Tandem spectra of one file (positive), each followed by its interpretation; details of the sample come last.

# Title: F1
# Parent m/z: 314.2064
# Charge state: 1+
314.2062 999 C15H28N3O4+ (precursor)
297.0394 12
270.2212 29
269.2090 52
268.2012 275 C14H26N3O2+ loss of CH2O2
268.0984 12
257.0369 22
240.1860 9
209.0286 12
173.0117 22
157.0820 21
156.0767 167 C6H10N3O2+
151.0400 10
149.0618 29
130.0880 20
129.1033 12 C6H13N2O+
116.0721 30
112.0868 60 C5H10N3+
111.0757 21
110.0713 410 C5H8N3+
95.0603 78 C5H7N2+
86.0969 12 C5H12N+
84.0808 72 C5H10N+
83.0611 10 C4H7N2+
81.0709 22 C6H9+
72.0815 11 C4H10N+
71.0498 11 C4H7O+
70.0659 25 C4H8N+
END
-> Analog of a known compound (CCCCCCCCC(=O)NC(Cc1c[nH]cn1)C(=O)O); mass difference +18.0106, +H2O. 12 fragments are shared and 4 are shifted. That gives C15H28N3O4+. Treat the relationship as a lead only. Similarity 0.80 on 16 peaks. Elutes at 0.8 min.

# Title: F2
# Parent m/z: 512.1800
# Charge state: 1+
464.1575 43 C22H26NO10+ loss of CH4O2
268.0811 330 C12H14NO6+
228.0965 72
227.0913 719 C11H15O5+
210.0878 131 C11H14O4+•
209.0807 549 C11H13O4+
183.0058 75
181.0874 50
178.0596 70
177.0547 785 C10H9O3+
168.0763 51
167.0702 999 C9H11O3+
165.0580 36
149.0615 205
139.0408 164
139.0305 35
137.0609 40
124.0395 312 C6H6NO2+
121.0665 34
109.0294 44 C6H5O2+
106.0301 200
90.9774 143
90.0242 32
85.0286 37
84.0813 42 C5H10N+
81.0343 38
78.9609 32
END
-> Likely formula C23H29NO12 ([M+H]+, ion C23H30NO12+). Elutes at 1.1 min.

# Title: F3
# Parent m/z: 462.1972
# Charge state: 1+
447.3555 23
347.0502 21
291.0854 65
265.1066 39
247.1001 20
235.0961 40 C13H15O4+
205.0892 33
167.0705 44 C9H11O3+
165.0569 29
150.0763 28
140.0443 20
139.0391 175 C7H7O3+
134.0683 105
133.0649 999 C9H9O+
129.0548 137 C6H9O3+
123.0441 69 C7H7O2+
115.0390 77 C5H7O3+
105.0700 32
99.0440 39
97.0285 36
87.0449 41 C4H7O2+
85.0285 29
81.0335 44 C5H5O+
69.0338 54 C4H5O+
END
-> Likely formula C20H28O11 ([M+NH4]+, ion C20H32NO11+). Elutes at 1.2 min.

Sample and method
Organism: Homo sapiens
Instrument: Q Exactive
Preparation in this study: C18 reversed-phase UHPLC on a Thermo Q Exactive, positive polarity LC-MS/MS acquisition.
Material: feces
Method: C18 RP-UHPLC, positive mode, Q Exactive
Dataset: ONR HumanStudy
Keywords: Sleep
Repository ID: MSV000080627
